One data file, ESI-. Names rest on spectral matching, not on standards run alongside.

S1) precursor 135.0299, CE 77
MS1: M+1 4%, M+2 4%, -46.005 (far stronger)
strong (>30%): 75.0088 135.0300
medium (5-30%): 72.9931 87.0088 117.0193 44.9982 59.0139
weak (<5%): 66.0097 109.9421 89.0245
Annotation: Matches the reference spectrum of Threonic acid. Formula C4H8O5, ion [M-H]-, structure O=C(O)C(O)C(O)CO. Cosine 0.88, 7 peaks. Retention 6.1 min.
Assigned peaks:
  135.0300 precursor
  117.0193 C4H5O4- loss of H2O
  89.0245 C3H5O3- loss of CH2O2
  87.0088 C3H3O3- loss of CH4O2
  75.0088 C2H3O3- loss of C2H4O2
  72.9931 C2HO3- loss of C2H6O2
  59.0139 C2H3O2- acetate or sugar cross-ring ion

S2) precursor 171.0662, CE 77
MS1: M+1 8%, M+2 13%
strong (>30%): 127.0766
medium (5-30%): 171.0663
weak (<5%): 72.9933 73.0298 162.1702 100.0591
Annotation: Likely formula C8H12O4 ([M-H]-, ion C8H11O4-). Retention 6.0 min.
Assigned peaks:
  171.0663 precursor
  127.0766 C7H11O2- loss of CO2
  72.9933 C2HO3- loss of C6H10O

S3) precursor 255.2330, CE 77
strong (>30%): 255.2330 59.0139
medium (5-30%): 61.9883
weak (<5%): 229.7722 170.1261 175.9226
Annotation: Ion formula C16H31O2-; adduct and structure open. Retention 6.1 min.
Assigned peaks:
  255.2330 precursor
  59.0139 C2H3O2-

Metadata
Species: Mus musculus
Acquired on: Thermo orbitrap exploris 240
Sample: time: 6 h; genotype: control (empty vector); material: differentiated brown adipocytes; treatment: 13C-labelled BCAA (Leu, Ile, Val) tracer; Cell; chromatography: HILIC; ACQUITY UPLC BEH Amide (100 × 2.1mm, 1.7um)
Project: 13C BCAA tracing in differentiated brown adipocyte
